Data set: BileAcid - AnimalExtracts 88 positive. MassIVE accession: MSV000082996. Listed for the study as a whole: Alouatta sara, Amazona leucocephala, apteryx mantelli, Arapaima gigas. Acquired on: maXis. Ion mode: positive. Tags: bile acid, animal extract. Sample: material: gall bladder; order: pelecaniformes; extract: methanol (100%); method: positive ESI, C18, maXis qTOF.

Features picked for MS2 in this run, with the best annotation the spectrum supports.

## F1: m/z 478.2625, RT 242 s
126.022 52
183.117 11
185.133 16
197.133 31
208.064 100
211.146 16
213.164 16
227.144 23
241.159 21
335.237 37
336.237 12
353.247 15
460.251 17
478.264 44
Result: The ion is C26H40NO5S+.
Fragment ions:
126.022: C2H8NO3S+
183.117: C14H15+
185.133: C14H17+
197.133: C15H17+
208.064: C7H14NO4S+
213.164: C16H21+
227.144: C16H19O+
241.159: C17H21O+
335.237: C24H31O+ loss of C2H9NO4S
353.247: C24H33O2+ loss of C2H7NO3S
460.251: C26H38NO4S+ loss of H2O
478.264: C26H40NO5S+ (precursor)

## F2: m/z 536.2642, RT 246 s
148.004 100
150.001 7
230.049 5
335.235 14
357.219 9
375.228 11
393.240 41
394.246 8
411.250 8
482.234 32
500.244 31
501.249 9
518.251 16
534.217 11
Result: The ion is C26H43NNaO7S+.
Fragment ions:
148.004: C2H7NNaO3S+
335.235: C22H32NaO+
411.250: C24H36NaO4+ loss of C2H7NO3S

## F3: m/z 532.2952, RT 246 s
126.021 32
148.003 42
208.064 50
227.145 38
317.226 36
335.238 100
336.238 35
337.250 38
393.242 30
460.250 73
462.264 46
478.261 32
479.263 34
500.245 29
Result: Ion C26H46NO8S+, likely [M+H]+ of C26H45NO8S; structure open. Likely class: Steroids and steroid derivatives.
Fragment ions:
208.064: C7H14NO4S+
317.226: C24H29+
335.238: C24H31O+ loss of C2H15NO7S
460.250: C26H38NO4S+ loss of H8O4
478.261: C26H40NO5S+ loss of 3 H2O
500.245: C25H40O8S+•
Ranked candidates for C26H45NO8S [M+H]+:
CC(CCC(=O)NCCS(=O)(=O)O)C1CCC2C3C(O)CC4C(O)C(O)CCC4(C)C3CC(O)C12C: 5%
CC(CCC(=O)NCCS(=O)(=O)O)C1CCC2C3C(O)C(O)C4CC(O)CCC4(C)C3CC(O)C12C (in silico): 4%
CC(CCC(=O)NCCS(=O)(=O)O)C1CCC2(O)C3C(O)CC4CC(O)CC(O)C4(C)C3CCC12C: 4%
not listed: 87%

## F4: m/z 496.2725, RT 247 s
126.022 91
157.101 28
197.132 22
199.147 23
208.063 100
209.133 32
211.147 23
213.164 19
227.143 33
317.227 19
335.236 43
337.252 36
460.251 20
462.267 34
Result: The ion is C26H42NO6S+. Likely class: Steroids and steroid derivatives.
Fragment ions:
126.022: C2H8NO3S+
157.101: C12H13+
197.132: C15H17+
199.147: C15H19+
208.063: C7H14NO4S+
209.133: C16H17+
211.147: C16H19+
213.164: C16H21+
227.143: C16H19O+
317.227: C24H29+ loss of C2H13NO6S
335.236: C24H31O+ loss of C2H11NO5S
337.252: C24H33O+ loss of C2H9NO5S
460.251: C26H38NO4S+ loss of 2 H2O

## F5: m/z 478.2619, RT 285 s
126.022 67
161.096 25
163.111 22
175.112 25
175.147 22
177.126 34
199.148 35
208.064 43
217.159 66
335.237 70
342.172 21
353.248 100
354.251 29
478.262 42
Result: Ion C26H40NO5S+, likely [M+H]+ of C26H39NO5S; structure open.
Fragment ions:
126.022: C2H8NO3S+
161.096: C11H13O+
163.111: C11H15O+
175.112: C12H15O+
199.148: C15H19+
208.064: C7H14NO4S+
217.159: C15H21O+
335.237: C24H31O+ loss of C2H9NO4S
342.172: C17H28NO4S+ loss of C9H12O
353.248: C24H33O2+ loss of C2H7NO3S
478.262: C26H40NO5S+ (precursor)
Ranked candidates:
CC(CCC(=O)NCCS(=O)(=O)O)C1CCC2C3C=CC4=CC(=O)CCC4(C)C3CCC12C as [M+H]+ (in silico): 17%
CC(CCC(=O)NCCS(=O)(=O)O)C1CCC2C3C(O)CC4=CC(=O)CCC4(C)C3CCC12C as [M+H-H2O]+: 6%
not listed: 77%

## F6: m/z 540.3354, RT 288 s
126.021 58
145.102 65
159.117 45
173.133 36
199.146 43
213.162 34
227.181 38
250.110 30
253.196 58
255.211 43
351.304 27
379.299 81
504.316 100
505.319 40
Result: The ion is C29H50NO6S+. Likely class: Steroids and steroid derivatives.
Fragment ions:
145.102: C11H13+
159.117: C12H15+
173.133: C13H17+
250.110: C10H20NO4S+
253.196: C19H25+
255.211: C19H27+
351.304: C26H39+ loss of C3H11NO6S
379.299: C27H39O+ loss of C2H11NO5S
504.316: C29H46NO4S+ loss of 2 H2O
Ranked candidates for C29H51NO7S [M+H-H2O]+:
CC(CCCC(C)C1CCC2C3C(O)CC4CC(O)CCC4(C)C3CC(O)C12C)C(=O)NCCS(=O)(=O)O: 26%
not listed: 74%

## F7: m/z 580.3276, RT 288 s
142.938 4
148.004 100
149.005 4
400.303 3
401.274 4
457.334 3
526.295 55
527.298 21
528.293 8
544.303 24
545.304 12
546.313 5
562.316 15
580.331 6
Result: Ion C29H51NNaO7S+, likely [M+Na]+ of C29H51NO7S; structure open.
Fragment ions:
148.004: C2H7NNaO3S+
562.316: C29H49NNaO6S+ loss of H2O
580.331: C29H51NNaO7S+ (precursor)
Ranked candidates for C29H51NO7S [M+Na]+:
CC(CCCC(C)C1CCC2C3C(O)CC4CC(O)CCC4(C)C3CC(O)C12C)C(=O)NCCS(=O)(=O)O: 30%
not listed: 70%

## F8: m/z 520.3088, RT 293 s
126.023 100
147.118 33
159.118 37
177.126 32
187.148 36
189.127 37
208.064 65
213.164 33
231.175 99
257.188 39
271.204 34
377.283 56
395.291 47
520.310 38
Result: The ion is C29H46NO5S+.
Fragment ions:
126.023: C2H8NO3S+
147.118: C11H15+
159.118: C12H15+
187.148: C14H19+
189.127: C13H17O+
208.064: C7H14NO4S+
213.164: C16H21+
231.175: C16H23O+
377.283: C27H37O+ loss of C2H9NO4S
520.310: C29H46NO5S+ (precursor)

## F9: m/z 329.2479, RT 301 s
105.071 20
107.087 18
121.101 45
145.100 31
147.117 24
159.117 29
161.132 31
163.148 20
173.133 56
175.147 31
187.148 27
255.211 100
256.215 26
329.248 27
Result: The ion is C22H33O2+. Likely class: Steroids and steroid derivatives.
Fragment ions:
121.101: C9H13+
145.100: C11H13+ loss of C11H20O2
147.117: C11H15+ loss of C11H18O2
159.117: C12H15+ loss of C10H18O2
161.132: C12H17+ loss of C10H16O2
163.148: C12H19+ loss of C10H14O2
173.133: C13H17+ loss of C9H16O2
187.148: C14H19+ loss of C8H14O2
255.211: C19H27+ loss of C3H6O2
329.248: C22H33O2+ (precursor)

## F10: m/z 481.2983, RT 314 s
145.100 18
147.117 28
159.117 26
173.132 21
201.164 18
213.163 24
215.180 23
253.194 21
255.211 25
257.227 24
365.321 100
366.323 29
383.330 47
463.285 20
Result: Level 3: related to the [M+H-2H2O]+ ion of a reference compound, CC(CCCC(C)(O)COS(=O)(=O)O)C1CCC2C3C(O)CC4CC(O)CCC4(C)C3CC(O)C12C, with -O (-15.9949 Da). 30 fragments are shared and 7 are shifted. Ion formula C27H45O5S+. The link is tentative.
Fragment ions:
147.117: C11H15+
159.117: C12H15+
173.132: C13H17+
201.164: C15H21+
213.163: C16H21+
215.180: C16H23+
253.194: C19H25+
255.211: C19H27+
257.227: C19H29+
383.330: C27H43O+ loss of H2O4S

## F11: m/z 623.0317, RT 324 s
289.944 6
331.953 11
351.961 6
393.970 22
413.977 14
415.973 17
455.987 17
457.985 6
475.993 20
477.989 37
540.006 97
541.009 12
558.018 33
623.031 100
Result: Unassigned.

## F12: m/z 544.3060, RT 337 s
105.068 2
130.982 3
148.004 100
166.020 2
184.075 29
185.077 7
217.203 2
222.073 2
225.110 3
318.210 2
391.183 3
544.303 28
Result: The ion is C29H47NNaO5S+. This ion alone may not settle the call.
Fragment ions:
184.075: C12H10NO+
544.303: C29H47NNaO5S+ (precursor)

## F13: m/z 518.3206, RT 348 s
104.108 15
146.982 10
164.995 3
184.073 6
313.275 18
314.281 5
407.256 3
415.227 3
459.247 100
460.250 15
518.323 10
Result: [M+Na]+ of LPC 16:0, C24H50NO7P.
Fragment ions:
146.982: C2H5NaO4P+
313.275: C22H35N+•
459.247: C21H41NaO7P+ loss of C3H9N
518.323: C24H50NNaO7P+ (precursor)

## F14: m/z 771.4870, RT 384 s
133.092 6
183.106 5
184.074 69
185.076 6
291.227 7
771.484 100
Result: No annotation.

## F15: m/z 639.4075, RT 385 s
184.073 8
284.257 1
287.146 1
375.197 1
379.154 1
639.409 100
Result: Unassigned.

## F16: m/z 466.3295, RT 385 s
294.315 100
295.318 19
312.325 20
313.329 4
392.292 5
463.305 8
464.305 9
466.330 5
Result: Ion C23H49NO6P+, likely [M+H]+ of C23H48NO6P; structure open. Likely class: Glycerophospholipids.
Fragment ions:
294.315: C20H40N+ loss of C3H9O6P
312.325: C20H42NO+ loss of C3H7O5P
392.292: C20H43NO4P+ loss of C3H6O2
466.330: C23H49NO6P+ (precursor)
Ranked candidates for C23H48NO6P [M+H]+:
CCCCCCCCC=CCCCCCCCCNCCOP(=O)(O)OCC(O)CO (in silico): 9%
not listed: 91%

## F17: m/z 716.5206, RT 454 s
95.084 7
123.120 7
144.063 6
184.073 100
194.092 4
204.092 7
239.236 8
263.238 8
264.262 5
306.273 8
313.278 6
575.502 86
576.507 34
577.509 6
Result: The ion is C39H75NO8P+.
Fragment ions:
184.073: C5H15NO4P+
239.236: C16H31O+
575.502: C37H67O4+ loss of C2H8NO4P

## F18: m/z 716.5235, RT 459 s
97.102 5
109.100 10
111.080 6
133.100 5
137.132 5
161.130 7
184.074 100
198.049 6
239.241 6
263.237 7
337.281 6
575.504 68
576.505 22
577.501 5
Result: The ion is C39H75NO8P+.
Fragment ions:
97.102: C7H13+
111.080: C7H11O+
133.100: C10H13+
137.132: C10H17+
184.074: C5H15NO4P+
263.237: C18H31O+
575.504: C37H67O4+ loss of C2H8NO4P

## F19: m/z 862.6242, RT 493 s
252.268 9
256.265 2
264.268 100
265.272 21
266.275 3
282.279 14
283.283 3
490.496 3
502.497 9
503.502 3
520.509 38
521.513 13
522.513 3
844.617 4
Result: Lipid Hex2Cer 18:1;O2/16:0 (C46H87NO13, [M+H]+), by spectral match.
Fragment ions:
252.268: C17H34N+
264.268: C18H34N+
282.279: C18H36NO+
502.497: C34H64NO+
520.509: C34H66NO2+
844.617: C46H86NO12+ loss of H2O

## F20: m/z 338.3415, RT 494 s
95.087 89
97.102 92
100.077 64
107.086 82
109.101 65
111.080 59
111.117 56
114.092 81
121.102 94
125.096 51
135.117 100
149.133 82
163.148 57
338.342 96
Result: The ion is C22H44NO+. Likely class: Fatty Acyls.
Fragment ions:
97.102: C7H13+
100.077: C5H10NO+
107.086: C8H11+
109.101: C8H13+
111.080: C7H11O+
111.117: C8H15+
114.092: C6H12NO+
121.102: C9H13+
125.096: C8H13O+
135.117: C10H15+
149.133: C11H17+ loss of C11H27NO
163.148: C12H19+ loss of C10H25NO
338.342: C22H44NO+ (precursor)

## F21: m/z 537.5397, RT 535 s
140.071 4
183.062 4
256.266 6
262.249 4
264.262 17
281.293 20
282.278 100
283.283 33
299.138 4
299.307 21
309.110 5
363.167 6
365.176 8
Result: Unknown.

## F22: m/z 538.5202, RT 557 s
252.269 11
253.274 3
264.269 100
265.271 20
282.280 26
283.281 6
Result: Level 3: Cer 18:1;O2/16:0 | C34H67NO3 | [M+H]+.
Fragment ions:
252.269: C17H34N+
264.269: C18H34N+
282.280: C18H36NO+

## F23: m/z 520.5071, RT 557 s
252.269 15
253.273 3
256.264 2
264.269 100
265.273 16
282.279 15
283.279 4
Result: Level 3: Cer 18:1;O2/16:0 | C34H67NO3 | [M+H-H2O]+.
Fragment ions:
252.269: C17H34N+
264.269: C18H34N+
282.279: C18H36NO+

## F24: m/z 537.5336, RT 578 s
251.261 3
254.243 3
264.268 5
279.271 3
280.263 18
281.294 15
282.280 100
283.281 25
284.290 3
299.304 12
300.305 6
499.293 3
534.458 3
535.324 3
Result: Ion C34H69N2O2+, likely [M+H]+ of C34H68N2O2; structure open.
Fragment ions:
264.268: C18H34N+
280.263: C18H34NO+
281.294: C18H37N2+
282.280: C18H36NO+
Ranked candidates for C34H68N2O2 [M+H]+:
N-[2-(hexadecanoylamino)ethyl]hexadecanamide, CCCCCCCCCCCCCCCC(=O)NCCNC(=O)CCCCCCCCCCCCCCC: 61%
not listed: 39%

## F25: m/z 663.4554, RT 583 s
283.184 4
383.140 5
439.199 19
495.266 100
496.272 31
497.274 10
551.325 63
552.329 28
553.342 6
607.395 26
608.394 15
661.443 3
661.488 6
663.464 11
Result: [M+H]+, C42H63O4P, CC(C)(C)c1ccc(OP(=O)(Oc2ccc(C(C)(C)C)cc2C(C)(C)C)Oc2ccc(C(C)(C)C)cc2C(C)(C)C)c(C(C)(C)C)c1, Tris(2,4-di-tert-butylphenyl)phosphate [level 2].
Fragment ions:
383.140: C22H24O4P+
495.266: C30H40O4P+ loss of C12H24

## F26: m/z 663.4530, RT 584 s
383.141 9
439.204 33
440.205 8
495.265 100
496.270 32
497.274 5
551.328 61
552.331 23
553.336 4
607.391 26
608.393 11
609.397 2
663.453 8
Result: [M+H]+ of Tris(2,4-di-tert-butylphenyl)phosphate (C42H63O4P); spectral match. CC(C)(C)c1ccc(OP(=O)(Oc2ccc(C(C)(C)C)cc2C(C)(C)C)Oc2ccc(C(C)(C)C)cc2C(C)(C)C)c(C(C)(C)C)c1.
Fragment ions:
383.141: C22H24O4P+
439.204: C26H32O4P+
495.265: C30H40O4P+ loss of C12H24
551.328: C34H48O4P+ loss of C8H16
607.391: C38H56O4P+ loss of C4H8
663.453: C42H64O4P+ (precursor)

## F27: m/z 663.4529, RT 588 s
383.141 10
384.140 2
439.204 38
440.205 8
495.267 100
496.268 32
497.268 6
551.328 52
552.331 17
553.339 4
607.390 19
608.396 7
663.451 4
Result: Neutral formula C42H63O4P ([M+H]+); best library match Tris(2,4-di-tert-butylphenyl)phosphate, SMILES CC(C)(C)c1ccc(OP(=O)(Oc2ccc(C(C)(C)C)cc2C(C)(C)C)Oc2ccc(C(C)(C)C)cc2C(C)(C)C)c(C(C)(C)C)c1.
Fragment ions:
383.141: C22H24O4P+
439.204: C26H32O4P+
495.267: C30H40O4P+ loss of C12H24
551.328: C34H48O4P+ loss of C8H16
607.390: C38H56O4P+ loss of C4H8
663.451: C42H64O4P+ (precursor)

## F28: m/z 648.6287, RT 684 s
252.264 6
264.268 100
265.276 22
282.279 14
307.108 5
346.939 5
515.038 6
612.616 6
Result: Cer 18:1;O2/24:1, C42H81NO3, [M+H]+; ceramide by its class-specific fragments.
Fragment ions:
264.268: C18H34N+
282.279: C18H36NO+

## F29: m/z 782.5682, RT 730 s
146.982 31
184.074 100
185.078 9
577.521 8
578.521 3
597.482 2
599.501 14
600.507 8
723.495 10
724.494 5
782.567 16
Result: The ion is C42H82NNaO8P+.
Fragment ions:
146.982: C2H5NaO4P+
600.507: C33H72NNaO4P+ loss of C9H10O4
723.495: C39H73NaO8P+ loss of C3H9N
782.567: C42H82NNaO8P+ (precursor)
